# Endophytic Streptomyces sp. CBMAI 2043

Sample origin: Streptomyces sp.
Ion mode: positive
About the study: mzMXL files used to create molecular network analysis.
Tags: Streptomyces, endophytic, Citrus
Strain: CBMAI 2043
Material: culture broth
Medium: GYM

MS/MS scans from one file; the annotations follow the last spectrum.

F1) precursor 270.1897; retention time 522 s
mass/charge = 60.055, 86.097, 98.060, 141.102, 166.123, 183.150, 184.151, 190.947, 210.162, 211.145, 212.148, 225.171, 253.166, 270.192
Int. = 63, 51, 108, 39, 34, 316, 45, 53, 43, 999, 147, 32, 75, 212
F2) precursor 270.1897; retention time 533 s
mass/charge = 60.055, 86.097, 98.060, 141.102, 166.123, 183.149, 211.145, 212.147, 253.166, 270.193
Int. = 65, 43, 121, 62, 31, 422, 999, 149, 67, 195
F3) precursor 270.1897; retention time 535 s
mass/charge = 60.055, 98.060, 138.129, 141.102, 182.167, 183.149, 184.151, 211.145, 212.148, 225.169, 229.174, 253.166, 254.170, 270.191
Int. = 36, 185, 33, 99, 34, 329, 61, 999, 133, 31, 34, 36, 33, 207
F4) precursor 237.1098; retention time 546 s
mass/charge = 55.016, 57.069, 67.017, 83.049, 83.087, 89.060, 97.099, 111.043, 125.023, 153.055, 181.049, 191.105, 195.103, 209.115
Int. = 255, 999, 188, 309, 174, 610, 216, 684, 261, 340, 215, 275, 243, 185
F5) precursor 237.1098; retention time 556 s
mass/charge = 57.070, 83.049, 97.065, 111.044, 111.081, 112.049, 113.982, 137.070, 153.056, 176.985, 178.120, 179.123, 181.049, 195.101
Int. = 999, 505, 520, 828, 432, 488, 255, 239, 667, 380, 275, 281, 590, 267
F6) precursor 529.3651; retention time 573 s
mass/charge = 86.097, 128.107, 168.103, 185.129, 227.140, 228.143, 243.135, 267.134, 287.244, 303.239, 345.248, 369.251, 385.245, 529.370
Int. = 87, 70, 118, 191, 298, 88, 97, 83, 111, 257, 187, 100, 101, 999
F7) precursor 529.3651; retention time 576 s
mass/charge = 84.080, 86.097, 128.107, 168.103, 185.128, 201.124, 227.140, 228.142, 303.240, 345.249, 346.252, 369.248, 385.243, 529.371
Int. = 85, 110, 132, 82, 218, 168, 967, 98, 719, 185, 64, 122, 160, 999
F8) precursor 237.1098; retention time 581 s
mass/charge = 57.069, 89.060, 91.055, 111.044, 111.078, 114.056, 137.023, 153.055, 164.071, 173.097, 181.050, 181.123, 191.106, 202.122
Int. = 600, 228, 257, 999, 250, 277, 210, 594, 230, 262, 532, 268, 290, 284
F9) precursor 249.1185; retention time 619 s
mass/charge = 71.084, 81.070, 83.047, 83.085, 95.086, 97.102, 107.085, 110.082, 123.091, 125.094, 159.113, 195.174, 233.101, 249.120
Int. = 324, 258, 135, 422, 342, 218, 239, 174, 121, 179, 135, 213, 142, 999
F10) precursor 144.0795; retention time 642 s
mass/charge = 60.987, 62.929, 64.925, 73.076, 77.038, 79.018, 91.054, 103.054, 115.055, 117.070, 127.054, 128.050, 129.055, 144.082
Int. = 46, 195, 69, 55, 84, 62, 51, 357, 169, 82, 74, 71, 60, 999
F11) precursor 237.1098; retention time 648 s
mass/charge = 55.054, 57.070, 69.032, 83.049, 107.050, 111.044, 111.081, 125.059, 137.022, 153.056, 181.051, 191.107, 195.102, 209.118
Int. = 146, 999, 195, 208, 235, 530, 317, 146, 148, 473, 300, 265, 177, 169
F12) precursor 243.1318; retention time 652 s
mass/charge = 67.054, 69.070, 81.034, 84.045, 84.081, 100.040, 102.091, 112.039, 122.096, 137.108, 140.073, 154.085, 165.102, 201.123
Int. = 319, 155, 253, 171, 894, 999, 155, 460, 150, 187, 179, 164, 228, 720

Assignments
F1 (270.1897): Ion C12H24N5O2+, likely [M+H]+ of C12H23N5O2; structure open. Likely class: Carboxylic acids and derivatives.
Structure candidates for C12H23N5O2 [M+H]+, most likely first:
  cyclo(L-Leu-Arg), CC(C)CC1NC(=O)C(CCCNC(=N)N)NC1=O (0.44)
  CCC(C)C1NC(=O)C(CCCNC(=N)N)NC1=O (in silico) (0.07)
  other (0.49)
F2 (270.1897): Ion C12H24N5O2+, likely [M+H]+ of C12H23N5O2; structure open. Likely class: Carboxylic acids and derivatives.
Structure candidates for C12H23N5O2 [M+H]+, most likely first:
  cyclo(L-Leu-Arg), CC(C)CC1NC(=O)C(CCCNC(=N)N)NC1=O (0.44)
  CCC(C)C1NC(=O)C(CCCNC(=N)N)NC1=O (in silico) (0.07)
  other (0.49)
F3 (270.1897): Ion C12H24N5O2+, likely [M+H]+ of C12H23N5O2; structure open. Likely class: Carboxylic acids and derivatives.
Structure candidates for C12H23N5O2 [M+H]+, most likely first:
  cyclo(L-Leu-Arg), CC(C)CC1NC(=O)C(CCCNC(=N)N)NC1=O (0.44)
  CCC(C)C1NC(=O)C(CCCNC(=N)N)NC1=O (in silico) (0.07)
  other (0.49)
F4 (237.1098): Ion formula C13H17O4+; adduct and structure open.
F5 (237.1098): Ion formula C13H17O4+; adduct and structure open.
F6 (529.3651): Ion C25H49N6O6+, likely [M+H]+ of C25H48N6O6; structure open.
Structure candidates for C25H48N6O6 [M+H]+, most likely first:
  CC(=O)NCCCCCNC(=O)CCC(=O)NCCCCCNC(=O)CCC(=O)N(O)CCCCCN (in silico) (0.05)
  CC(=O)NCCCCCNC(=O)CCC(=O)N(O)CCCCCNC(=O)CCC(=O)NCCCCCN (in silico) (0.04)
  CC(=O)NCCCCCNC(=O)CCC(=O)NCCCCCNC(=O)CCC(=O)NCCCCCNO (0.03)
  other (0.88)
F7 (529.3651): Main product ions: 345.249 C16H33N4O4+, 227.140 C11H19N2O3+, 185.128 C9H17N2O2+, 128.107 C7H14NO+, 86.097 C5H12N+, 84.080 C5H10N+. Ion C25H49N6O6+, likely [M+H]+ of C25H48N6O6; structure open. (p = 0.96).
Structure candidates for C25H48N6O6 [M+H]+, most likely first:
  CC(=O)NCCCCCNC(=O)CCC(=O)NCCCCCNC(=O)CCC(=O)N(O)CCCCCN (in silico) (0.05)
  CC(=O)NCCCCCNC(=O)CCC(=O)N(O)CCCCCNC(=O)CCC(=O)NCCCCCN (in silico) (0.04)
  CC(=O)NCCCCCNC(=O)CCC(=O)NCCCCCNC(=O)CCC(=O)NCCCCCNO (0.03)
  other (0.88)
F8 (237.1098): Ion formula C13H17O4+; adduct and structure open.
F9 (249.1185): Ion formula C11H18N2NaO3+; adduct and structure open. Another ion of the same compound would help confirm this. (p = 0.94)
F10 (144.0795): Ion formula C10H10N+; adduct and structure open. (p = 1.00)
F11 (237.1098): Ion formula C13H17O4+; adduct and structure open.
Structure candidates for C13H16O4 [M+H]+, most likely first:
  COc1cc2c(cc1OC)C(=O)CC(C)(C)O2 (0.08)
  (4-acetyl-3-hydroxyphenyl) 2,2-dimethylpropanoate, CC(=O)c1ccc(OC(=O)C(C)(C)C)cc1O (0.03)
  other (0.89)
F12 (243.1318): Ion C11H19N2O4+, likely [M+H]+ of C11H18N2O4; structure open. Likely class: Carboxylic acids and derivatives.
Structure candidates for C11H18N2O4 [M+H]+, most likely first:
  UNII-73HDP58ZFK, CC(=O)N(O)CCCCCN1C(=O)CCC1=O (0.15)
  other (0.85)
